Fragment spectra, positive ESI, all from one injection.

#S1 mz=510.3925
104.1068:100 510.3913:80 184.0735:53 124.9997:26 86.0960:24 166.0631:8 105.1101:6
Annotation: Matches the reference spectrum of LPC O-18:0: C26H56NO6P, ion [M+H]+. RT = 14.5 min.
Assigned peaks: 86.0960 = C5H12N+ | 104.1068 = C5H14NO+ | 124.9997 = C2H6O4P+ | 166.0631 = C5H13NO3P+ | 184.0735 = C5H15NO4P+ | 510.3913 = C26H57NO6P+ precursor

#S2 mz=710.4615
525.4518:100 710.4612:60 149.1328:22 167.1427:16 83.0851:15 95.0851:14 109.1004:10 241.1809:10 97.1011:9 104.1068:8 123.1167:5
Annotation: Ion formula C35H69NO11P+; adduct and structure open. RT = 15.9 min.
Assigned peaks: 83.0851 = C6H11+ | 95.0851 = C7H11+ | 97.1011 = C7H13+ | 104.1068 = C5H14NO+ | 109.1004 = C8H13+ | 123.1167 = C9H15+ | 149.1328 = C11H17+ | 167.1427 = C11H19O+ | 525.4518 = C32H61O5+ | 710.4612 = C35H69NO11P+ precursor

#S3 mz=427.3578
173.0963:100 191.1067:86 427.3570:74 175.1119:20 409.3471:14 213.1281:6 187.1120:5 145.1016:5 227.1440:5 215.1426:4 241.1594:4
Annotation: Ion C29H47O2+, likely [M+H]+ of C29H46O2; structure open. Likely class: Steroids and steroid derivatives. RT = 18.1 min.
Assigned peaks: 145.1016 = C11H13+ | 173.0963 = C12H13O+ | 175.1119 = C12H15O+ | 187.1120 = C13H15O+ | 191.1067 = C12H15O2+ | 215.1426 = C15H19O+ | 241.1594 = C17H21O+ | 409.3471 = C29H45O+ loss of H2O | 427.3570 = C29H47O2+ precursor
Possible structures for C29H46O2 [M+H]+ (probability): CCC(CCC(C)C1CCC2C3=C(CCC21C)C1(C)CCC(O)CC1=CC3=O)C(C)C (0.31) | none of these (0.69)

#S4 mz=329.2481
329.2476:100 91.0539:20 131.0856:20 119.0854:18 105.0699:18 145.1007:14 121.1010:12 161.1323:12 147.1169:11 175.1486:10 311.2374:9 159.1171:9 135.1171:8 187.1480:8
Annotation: Ion formula C22H33O2+; adduct and structure open. RT = 15.8 min.
Assigned peaks: 91.0539 = C7H7+ | 105.0699 = C8H9+ | 119.0854 = C9H11+ | 121.1010 = C9H13+ | 131.0856 = C10H11+ | 135.1171 = C10H15+ | 145.1007 = C11H13+ | 147.1169 = C11H15+ | 159.1171 = C12H15+ | 161.1323 = C12H17+ | 175.1486 = C13H19+ | 187.1480 = C14H19+ | 311.2374 = C22H31O+ loss of H2O | 329.2476 = C22H33O2+ precursor

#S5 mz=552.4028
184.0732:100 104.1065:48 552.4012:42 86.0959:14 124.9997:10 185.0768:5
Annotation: LPC 20:0, C28H58NO7P, [M+H]+; lysophosphatidylcholine by its class-specific fragments. Branching and the place of the chain on the backbone are not determined. RT = 15.3 min.
Assigned peaks: 86.0959 = C5H12N+ | 104.1065 = C5H14NO+ | 124.9997 = C2H6O4P+ | 184.0732 = C5H15NO4P+ | 552.4012 = C28H59NO7P+ precursor

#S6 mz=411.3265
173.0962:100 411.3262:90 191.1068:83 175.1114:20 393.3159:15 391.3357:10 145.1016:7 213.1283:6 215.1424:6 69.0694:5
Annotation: Ion formula C28H43O2+; adduct and structure open. RT = 16.8 min.
Assigned peaks: 69.0694 = C5H9+ | 145.1016 = C11H13+ | 173.0962 = C12H13O+ | 175.1114 = C12H15O+ | 191.1068 = C12H15O2+ | 215.1424 = C15H19O+ | 393.3159 = C28H41O+ loss of H2O | 411.3262 = C28H43O2+ precursor

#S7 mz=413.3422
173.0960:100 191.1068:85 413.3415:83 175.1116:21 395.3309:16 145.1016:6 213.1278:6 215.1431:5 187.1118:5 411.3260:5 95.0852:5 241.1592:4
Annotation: Ion formula C28H45O2+; adduct and structure open. Likely class: Steroids and steroid derivatives. RT = 17.4 min.
Assigned peaks: 95.0852 = C7H11+ | 145.1016 = C11H13+ | 173.0960 = C12H13O+ | 175.1116 = C12H15O+ | 187.1118 = C13H15O+ | 191.1068 = C12H15O2+ | 213.1278 = C15H17O+ | 215.1431 = C15H19O+ | 241.1592 = C17H21O+ | 395.3309 = C28H43O+ loss of H2O | 413.3415 = C28H45O2+ precursor

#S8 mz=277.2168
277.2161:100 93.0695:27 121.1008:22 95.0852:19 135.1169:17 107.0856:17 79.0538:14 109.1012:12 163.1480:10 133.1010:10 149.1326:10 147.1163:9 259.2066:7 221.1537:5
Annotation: Ion formula C18H29O2+; adduct and structure open. RT = 14.5 min.
Assigned peaks: 79.0538 = C6H7+ | 93.0695 = C7H9+ | 95.0852 = C7H11+ | 107.0856 = C8H11+ | 109.1012 = C8H13+ | 121.1008 = C9H13+ | 133.1010 = C10H13+ | 135.1169 = C10H15+ | 147.1163 = C11H15+ | 149.1326 = C11H17+ | 163.1480 = C12H19+ | 221.1537 = C14H21O2+ loss of C4H8 | 277.2161 = C18H29O2+ precursor

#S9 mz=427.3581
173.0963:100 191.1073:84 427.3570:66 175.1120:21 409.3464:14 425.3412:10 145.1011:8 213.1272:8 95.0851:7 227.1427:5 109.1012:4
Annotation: Ion C29H47O2+, likely [M+H]+ of C29H46O2; structure open. Likely class: Steroids and steroid derivatives. RT = 18.0 min.
Assigned peaks: 95.0851 = C7H11+ | 109.1012 = C8H13+ | 145.1011 = C11H13+ | 173.0963 = C12H13O+ | 175.1120 = C12H15O+ | 191.1073 = C12H15O2+ | 213.1272 = C15H17O+ | 227.1427 = C16H19O+ | 409.3464 = C29H45O+ loss of H2O | 427.3570 = C29H47O2+ precursor
Possible structures for C29H46O2 [M+H]+ (probability): CCC(CCC(C)C1CCC2C3=C(CCC21C)C1(C)CCC(O)CC1=CC3=O)C(C)C (0.31) | none of these (0.69)

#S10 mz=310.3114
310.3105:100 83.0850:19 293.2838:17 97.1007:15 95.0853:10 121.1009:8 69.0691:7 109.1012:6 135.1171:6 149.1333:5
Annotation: Ion formula C20H40NO+; adduct and structure open. RT = 17.4 min.
Assigned peaks: 69.0691 = C5H9+ | 83.0850 = C6H11+ | 95.0853 = C7H11+ | 97.1007 = C7H13+ | 109.1012 = C8H13+ | 121.1009 = C9H13+ | 135.1171 = C10H15+ | 293.2838 = C20H37O+ loss of NH3 | 310.3105 = C20H40NO+ precursor

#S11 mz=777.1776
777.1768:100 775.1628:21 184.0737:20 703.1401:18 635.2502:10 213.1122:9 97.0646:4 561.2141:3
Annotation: No annotation. RT = 16.6 min

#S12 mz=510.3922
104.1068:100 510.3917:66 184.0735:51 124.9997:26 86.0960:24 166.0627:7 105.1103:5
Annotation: [M+H]+ of LPC O-18:0, C26H56NO6P; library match, given at the level the spectrum supports. RT = 14.5 min.
Assigned peaks: 86.0960 = C5H12N+ | 104.1068 = C5H14NO+ | 124.9997 = C2H6O4P+ | 166.0627 = C5H13NO3P+ | 184.0735 = C5H15NO4P+ | 510.3917 = C26H57NO6P+ precursor

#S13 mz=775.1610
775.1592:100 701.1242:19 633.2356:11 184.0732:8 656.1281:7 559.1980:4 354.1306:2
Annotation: Unassigned. RT = 16.7 min

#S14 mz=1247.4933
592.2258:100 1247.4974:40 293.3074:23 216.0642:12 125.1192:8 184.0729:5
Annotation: Not annotated. RT = 14.8 min

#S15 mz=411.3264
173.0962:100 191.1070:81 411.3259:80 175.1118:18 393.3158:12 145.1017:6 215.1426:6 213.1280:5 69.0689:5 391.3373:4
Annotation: Ion formula C28H43O2+; adduct and structure open. RT = 16.8 min.
Assigned peaks: 69.0689 = C5H9+ | 145.1017 = C11H13+ | 173.0962 = C12H13O+ | 175.1118 = C12H15O+ | 191.1070 = C12H15O2+ | 213.1280 = C15H17O+ | 215.1426 = C15H19O+ | 393.3158 = C28H41O+ loss of H2O | 411.3259 = C28H43O2+ precursor

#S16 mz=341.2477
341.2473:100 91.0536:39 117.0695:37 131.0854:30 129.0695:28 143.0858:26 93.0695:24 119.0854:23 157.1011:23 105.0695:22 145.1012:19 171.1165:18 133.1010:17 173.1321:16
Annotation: Ion formula C23H33O2+; adduct and structure open. RT = 15.0 min.
Assigned peaks: 91.0536 = C7H7+ | 93.0695 = C7H9+ | 105.0695 = C8H9+ | 117.0695 = C9H9+ | 119.0854 = C9H11+ | 129.0695 = C10H9+ | 131.0854 = C10H11+ | 133.1010 = C10H13+ | 143.0858 = C11H11+ | 145.1012 = C11H13+ | 157.1011 = C12H13+ | 171.1165 = C13H15+ | 173.1321 = C13H17+ | 341.2473 = C23H33O2+ precursor

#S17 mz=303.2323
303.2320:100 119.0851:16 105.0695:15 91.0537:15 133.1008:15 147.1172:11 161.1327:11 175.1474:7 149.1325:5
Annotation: Ion formula C20H31O2+; adduct and structure open. RT = 15.1 min.
Assigned peaks: 91.0537 = C7H7+ | 105.0695 = C8H9+ | 119.0851 = C9H11+ | 133.1008 = C10H13+ | 147.1172 = C11H15+ | 149.1325 = C11H17+ | 161.1327 = C12H17+ | 175.1474 = C13H19+ | 303.2320 = C20H31O2+ precursor

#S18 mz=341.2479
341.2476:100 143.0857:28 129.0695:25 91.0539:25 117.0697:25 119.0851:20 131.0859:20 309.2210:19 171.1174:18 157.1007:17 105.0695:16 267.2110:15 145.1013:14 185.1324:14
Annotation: Ion formula C23H33O2+; adduct and structure open. RT = 15.2 min.
Assigned peaks: 91.0539 = C7H7+ | 105.0695 = C8H9+ | 117.0697 = C9H9+ | 119.0851 = C9H11+ | 129.0695 = C10H9+ | 131.0859 = C10H11+ | 143.0857 = C11H11+ | 145.1013 = C11H13+ | 157.1007 = C12H13+ | 171.1174 = C13H15+ | 185.1324 = C14H17+ | 267.2110 = C20H27+ loss of C3H6O2 | 309.2210 = C22H29O+ loss of CH4O | 341.2476 = C23H33O2+ precursor

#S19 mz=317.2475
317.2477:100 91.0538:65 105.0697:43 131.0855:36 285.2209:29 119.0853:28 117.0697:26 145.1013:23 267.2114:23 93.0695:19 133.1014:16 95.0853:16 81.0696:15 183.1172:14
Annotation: Ion formula C21H33O2+; adduct and structure open. RT = 15.1 min.
Assigned peaks: 81.0696 = C6H9+ | 91.0538 = C7H7+ | 93.0695 = C7H9+ | 95.0853 = C7H11+ | 105.0697 = C8H9+ | 117.0697 = C9H9+ | 119.0853 = C9H11+ | 131.0855 = C10H11+ | 133.1014 = C10H13+ | 145.1013 = C11H13+ | 267.2114 = C20H27+ loss of CH6O2 | 285.2209 = C20H29O+ loss of CH4O | 317.2477 = C21H33O2+ precursor

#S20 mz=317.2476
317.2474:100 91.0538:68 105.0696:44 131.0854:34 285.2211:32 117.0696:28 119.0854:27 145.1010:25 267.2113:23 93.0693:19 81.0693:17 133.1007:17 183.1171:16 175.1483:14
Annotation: Ion formula C21H33O2+; adduct and structure open. RT = 15.1 min.
Assigned peaks: 81.0693 = C6H9+ | 91.0538 = C7H7+ | 93.0693 = C7H9+ | 105.0696 = C8H9+ | 117.0696 = C9H9+ | 119.0854 = C9H11+ | 131.0854 = C10H11+ | 133.1007 = C10H13+ | 145.1010 = C11H13+ | 175.1483 = C13H19+ | 267.2113 = C20H27+ loss of CH6O2 | 285.2211 = C20H29O+ loss of CH4O | 317.2474 = C21H33O2+ precursor

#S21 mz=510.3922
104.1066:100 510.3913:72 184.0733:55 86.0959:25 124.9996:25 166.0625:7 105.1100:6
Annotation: C26H56NO6P, seen as [M+H]+: LPC O-18:0. The spectrum gives chain length, not branching or attachment site. RT = 14.5 min.
Assigned peaks: 86.0959 = C5H12N+ | 104.1066 = C5H14NO+ | 124.9996 = C2H6O4P+ | 166.0625 = C5H13NO3P+ | 184.0733 = C5H15NO4P+ | 510.3913 = C26H57NO6P+ precursor

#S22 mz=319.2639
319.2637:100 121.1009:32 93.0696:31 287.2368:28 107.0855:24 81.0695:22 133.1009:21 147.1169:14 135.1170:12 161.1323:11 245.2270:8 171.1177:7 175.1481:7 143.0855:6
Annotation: Ion formula C21H35O2+; adduct and structure open. RT = 18.0 min.
Assigned peaks: 81.0695 = C6H9+ | 93.0696 = C7H9+ | 107.0855 = C8H11+ | 121.1009 = C9H13+ | 133.1009 = C10H13+ | 135.1170 = C10H15+ | 143.0855 = C11H11+ | 147.1169 = C11H15+ | 161.1323 = C12H17+ | 175.1481 = C13H19+ | 245.2270 = C18H29+ loss of C3H6O2 | 287.2368 = C20H31O+ loss of CH4O | 319.2637 = C21H35O2+ precursor

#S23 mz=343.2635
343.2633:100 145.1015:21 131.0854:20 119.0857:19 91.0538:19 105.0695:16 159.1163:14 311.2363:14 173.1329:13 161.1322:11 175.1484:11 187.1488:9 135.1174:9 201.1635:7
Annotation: Ion formula C23H35O2+; adduct and structure open. RT = 17.7 min.
Assigned peaks: 91.0538 = C7H7+ | 105.0695 = C8H9+ | 119.0857 = C9H11+ | 131.0854 = C10H11+ | 135.1174 = C10H15+ | 145.1015 = C11H13+ | 159.1163 = C12H15+ | 161.1322 = C12H17+ | 173.1329 = C13H17+ | 175.1484 = C13H19+ | 201.1635 = C15H21+ | 311.2363 = C22H31O+ loss of CH4O | 343.2633 = C23H35O2+ precursor

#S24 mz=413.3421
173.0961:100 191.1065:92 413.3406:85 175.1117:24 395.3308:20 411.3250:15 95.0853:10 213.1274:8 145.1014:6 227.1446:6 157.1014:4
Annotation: Ion C28H45O2+, likely [M+H]+ of C28H44O2; structure open. RT = 17.4 min.
Assigned peaks: 95.0853 = C7H11+ | 145.1014 = C11H13+ | 157.1014 = C12H13+ | 173.0961 = C12H13O+ | 175.1117 = C12H15O+ | 191.1065 = C12H15O2+ | 213.1274 = C15H17O+ | 395.3308 = C28H43O+ loss of H2O | 413.3406 = C28H45O2+ precursor
Possible structures for C28H44O2 [M+H]+ (probability): CC(C)C(C)CCC(C)C1CCC2C3=C(CCC21C)C1(C)CCC(O)CC1=CC3=O (in silico) (0.20) | none of these (0.80)

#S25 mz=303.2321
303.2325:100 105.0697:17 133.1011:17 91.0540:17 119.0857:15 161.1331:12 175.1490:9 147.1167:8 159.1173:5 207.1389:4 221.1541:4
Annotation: Ion formula C20H31O2+; adduct and structure open. RT = 15.1 min.
Assigned peaks: 91.0540 = C7H7+ | 105.0697 = C8H9+ | 119.0857 = C9H11+ | 133.1011 = C10H13+ | 147.1167 = C11H15+ | 159.1173 = C12H15+ | 161.1331 = C12H17+ | 221.1541 = C14H21O2+ loss of C6H10 | 303.2325 = C20H31O2+ precursor

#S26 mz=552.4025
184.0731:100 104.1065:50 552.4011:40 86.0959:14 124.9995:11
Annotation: LPC 20:0, C28H58NO7P, [M+H]+; lysophosphatidylcholine by its class-specific fragments. Branching and the place of the chain on the backbone are not determined. RT = 15.3 min.
Assigned peaks: 86.0959 = C5H12N+ | 104.1065 = C5H14NO+ | 124.9995 = C2H6O4P+ | 184.0731 = C5H15NO4P+ | 552.4011 = C28H59NO7P+ precursor

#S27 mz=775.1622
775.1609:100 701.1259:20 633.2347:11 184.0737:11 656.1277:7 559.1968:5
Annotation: Unknown. RT = 16.5 min

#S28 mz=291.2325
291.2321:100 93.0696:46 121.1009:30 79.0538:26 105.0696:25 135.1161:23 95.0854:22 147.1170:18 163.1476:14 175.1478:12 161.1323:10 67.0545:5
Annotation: Ion formula C19H31O2+; adduct and structure open. RT = 16.6 min.
Assigned peaks: 67.0545 = C5H7+ | 79.0538 = C6H7+ | 93.0696 = C7H9+ | 95.0854 = C7H11+ | 105.0696 = C8H9+ | 121.1009 = C9H13+ | 135.1161 = C10H15+ | 147.1170 = C11H15+ | 161.1323 = C12H17+ | 163.1476 = C12H19+ | 175.1478 = C13H19+ | 291.2321 = C19H31O2+ precursor

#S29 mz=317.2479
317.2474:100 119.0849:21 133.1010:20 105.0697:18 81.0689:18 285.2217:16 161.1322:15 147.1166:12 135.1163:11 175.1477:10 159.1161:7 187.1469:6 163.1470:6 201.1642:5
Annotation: Ion formula C21H33O2+; adduct and structure open. RT = 17.2 min.
Assigned peaks: 81.0689 = C6H9+ | 105.0697 = C8H9+ | 119.0849 = C9H11+ | 133.1010 = C10H13+ | 135.1163 = C10H15+ | 147.1166 = C11H15+ | 159.1161 = C12H15+ | 161.1322 = C12H17+ | 163.1470 = C12H19+ | 175.1477 = C13H19+ | 187.1469 = C14H19+ | 201.1642 = C15H21+ | 285.2217 = C20H29O+ loss of CH4O | 317.2474 = C21H33O2+ precursor

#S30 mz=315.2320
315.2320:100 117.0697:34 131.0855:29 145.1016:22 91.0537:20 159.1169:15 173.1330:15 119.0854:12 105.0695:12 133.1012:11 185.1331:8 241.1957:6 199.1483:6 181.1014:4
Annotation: Ion formula C21H31O2+; adduct and structure open. RT = 14.2 min.
Assigned peaks: 91.0537 = C7H7+ | 105.0695 = C8H9+ | 117.0697 = C9H9+ | 119.0854 = C9H11+ | 131.0855 = C10H11+ | 133.1012 = C10H13+ | 145.1016 = C11H13+ | 159.1169 = C12H15+ | 173.1330 = C13H17+ | 185.1331 = C14H17+ | 199.1483 = C15H19+ | 241.1957 = C18H25+ loss of C3H6O2 | 315.2320 = C21H31O2+ precursor

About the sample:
Source: Montastraea cavernosa
Instrument: impact II
Preparation in this study: Syringe samples from corals extracted with solvent; LC-MS/MS on a Bruker impact II QTOF.
Material: coral syringe sample
Health: apparently healthy
Dataset: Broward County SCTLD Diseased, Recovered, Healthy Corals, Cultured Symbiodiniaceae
